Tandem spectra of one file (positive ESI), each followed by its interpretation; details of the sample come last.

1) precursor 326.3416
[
326.3414:999 precursor
284.2945:511 C18H38NO+
109.1008:16
62.0599:16
95.0854:15
266.2849:15
285.2986:14
81.0696:13
308.3316:12
97.1008:11
83.0853:10
]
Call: C21H44NO+; most likely C21H43NO as [M+H]+. No structure assigned. Confidence 0.87. RT 242 s. Energy setting: 30.
Candidates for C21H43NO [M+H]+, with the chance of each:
- N-propan-2-yloctadecanamide, CCCCCCCCCCCCCCCCCC(=O)NC(C)C (0.22)
- none of these (0.78)

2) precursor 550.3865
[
184.0731:999 C5H15NO4P+
104.1067:649 C5H14NO+
550.3864:222 precursor
532.3751:110 C28H55NO6P+
86.0962:66 C5H12N+
367.3212:32
124.9992:21
258.1114:21
]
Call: Fragments are those of a lysophosphatidylcholine. Mass fits LPC 20:1, C28H56NO7P, as [M+H]+. The chain is known only by its carbons and double bonds. RT 242 s. Energy setting: 30.

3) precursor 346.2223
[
97.0648:999 C6H9O+
99.0434:742 C5H7O2+
88.1118:709 C5H14N+
113.0594:627 C6H9O2+
120.0471:492
115.0756:491 C6H11O2+
51.0276:446
]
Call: Ion formula probably C17H32NO6+. Confidence 0.57. RT 243 s. Energy setting: 30.

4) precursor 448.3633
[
339.2891:999 C21H39O3+
88.1118:266
265.2520:239
413.3242:211 C24H45O5+
131.0705:210 C6H11O3+
75.0440:207 C3H7O2+
57.0333:171 C3H5O+
95.0852:114 C7H11+
83.0858:109 C6H11+
109.1005:94 C8H13+
247.2424:92
81.0696:84 C6H9+
135.1170:77 C10H15+
308.6940:76
70.0522:70
200.9569:68
84.9846:65
133.8582:64
381.8274:60
]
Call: Ion formula C24H50NO6+; adduct and structure open. Class: Glycerolipids. Confidence 1.00. RT 244 s. Energy setting: 30.

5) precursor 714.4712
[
184.0730:999 C5H15NO4P+
714.4755:48 precursor
86.0961:22
123.1162:21
]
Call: Ion formula C38H69NO9P+; adduct and structure open. Class: Glycerophospholipids. Confidence 0.90. RT 245 s. Energy setting: 30.

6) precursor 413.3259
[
75.0439:999 C3H7O2+
57.0334:807 C3H5O+
95.0853:578 C7H11+
131.0699:496 C6H11O3+
265.2513:425 C18H33O+
121.1010:398 C9H13+
413.3241:384 precursor
109.1010:373 C8H13+
81.0698:361 C6H9+
135.1170:333 C10H15+
97.1010:257 C7H13+
69.0699:251 C5H9+
83.0855:249 C6H11+
111.1168:211 C8H15+
247.2421:191 C18H31+
67.0540:160 C5H7+
57.0700:153 C4H9+
55.0542:127 C4H7+
408.3422:106
123.1177:99
155.0903:89
]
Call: Ion formula C24H45O5+; adduct and structure open. Confidence 0.98. RT 245 s. Energy setting: 30.

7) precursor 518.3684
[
159.0650:999 C7H11O4+
381.2996:475 C23H41O4+
265.2524:57 C18H33O+
382.3035:28
117.0542:27
]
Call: Ion formula C27H52NO8+; adduct and structure open. Confidence 1.00. RT 248 s. Energy setting: 30.

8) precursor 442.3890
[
442.3856:999 precursor
85.0282:886 C4H5O2+
383.3125:268
159.0650:223 C7H11O4+
60.0808:174 C3H10N+
184.0742:163
169.1372:153
431.3354:145
100.9908:145
88.1123:143 C5H14N+
75.0032:134
]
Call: Level 3: CAR 19:0 | C26H51NO4 | [M+H]+. The spectrum gives chain length, not branching or attachment site. RT 248 s. Energy setting: 30.

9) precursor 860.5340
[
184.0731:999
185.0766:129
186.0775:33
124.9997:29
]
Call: Not annotated. RT 249 s. Energy setting: 30.

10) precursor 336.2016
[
101.0595:999 C5H9O2+
115.0754:922 C6H11O2+
123.0806:693 C8H11O+
187.0798:634
97.0653:633 C6H9O+
206.0115:599
258.0819:595
167.0271:528
]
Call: Ion formula C15H30NO7+; adduct and structure open. This ion alone may not settle the call. Confidence 0.91. RT 250 s. Energy setting: 30.

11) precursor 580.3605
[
439.3421:999 C26H47O5+
184.0725:819 C5H15NO4P+
88.1120:295 C5H14N+
213.2298:169
454.4075:165
530.4884:160
]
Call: Ion formula C28H55NO9P+; adduct and structure open. Class: Glycerophospholipids. Confidence 0.96. RT 250 s. Energy setting: 30.

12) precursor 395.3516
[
95.0857:999 C7H11+
83.0857:882 C6H11+
137.1322:843 C10H17+
223.2050:693 C15H27O+
109.1005:626 C8H13+
97.1017:606 C7H13+
115.8926:562
181.8116:561
74.1051:536
69.0697:506 C5H9+
]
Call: Ion formula C25H47O3+; adduct and structure open. Confidence 0.97. RT 255 s. Energy setting: 30.

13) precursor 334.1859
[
97.0646:999 C6H9O+
113.0598:839 C6H9O2+
109.0644:565 C7H9O+
101.0597:474 C5H9O2+
95.0855:420 C7H11+
115.0758:418 C6H11O2+
152.1668:329
192.1700:309
]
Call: Ion formula C15H28NO7+; adduct and structure open. Confidence 0.97. RT 255 s. Energy setting: 30.

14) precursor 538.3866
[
184.0730:999 C5H15NO4P+
104.1067:606 C5H14NO+
538.3874:279 precursor
520.3768:125
86.0965:42 C5H12N+
68.0868:34
92.0269:30
]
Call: lysophosphatidylcholine; LPC 19:0; C27H56NO7P; [M+H]+. RT 257 s. Energy setting: 30.

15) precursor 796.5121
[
184.0731:999 C5H15NO4P+
778.5151:40
84.0805:36
86.0961:34
779.0220:33
166.1586:23
185.0766:22
]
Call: Ion formula C43H75NO10P+; adduct and structure open. Confidence 0.98. RT 258 s. Energy setting: 30.
Candidates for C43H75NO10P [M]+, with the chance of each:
- CCCc1cc(C)c(CCCCCCCCC(=O)OCC(COP(=O)(O)OCC[N+](C)(C)C)OC(=O)CCCCCCCCc2oc(CCC)c(C)c2C)o1 (in silico) (0.06)
- CCCc1cc(C)c(CCCCCCCCC(=O)OC(COC(=O)CCCCCCCCc2oc(CCC)c(C)c2C)COP(=O)(O)OCC[N+](C)(C)C)o1 (in silico) (0.05)
- none of these (0.89)

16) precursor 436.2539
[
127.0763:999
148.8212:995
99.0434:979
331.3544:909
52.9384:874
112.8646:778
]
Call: No annotation. RT 260 s. Energy setting: 30.

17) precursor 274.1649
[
211.1325:999 C12H19O3+
113.0596:933 C6H9O2+
193.1222:873 C12H17O2+
239.1270:852 C13H19O4+
111.0806:677 C7H11O+
200.1456:547
217.8109:546
221.1171:473 C13H17O3+
]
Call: C13H24NO5+; most likely C13H20O5 as [M+NH4]+. No structure assigned. Confidence 0.96. RT 260 s. Energy setting: 30.

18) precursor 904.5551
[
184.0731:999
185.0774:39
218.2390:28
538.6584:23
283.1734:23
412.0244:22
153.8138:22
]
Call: Unassigned. RT 261 s. Energy setting: 30.

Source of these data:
Organism or sample type: Caenorhabditis elegans
Instrument: Thermo Orbitrap ID-X Tribrid
Study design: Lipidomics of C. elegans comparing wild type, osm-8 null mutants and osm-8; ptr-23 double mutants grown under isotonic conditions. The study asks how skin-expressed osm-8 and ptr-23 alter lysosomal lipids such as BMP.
Time: day 1 adult
Medium: NGM plates with OP50, 51 mM NaCl
Genotype: wild type
Material: whole worms (day 1 adults)
Method: positive mode lipidomics, C18
Study: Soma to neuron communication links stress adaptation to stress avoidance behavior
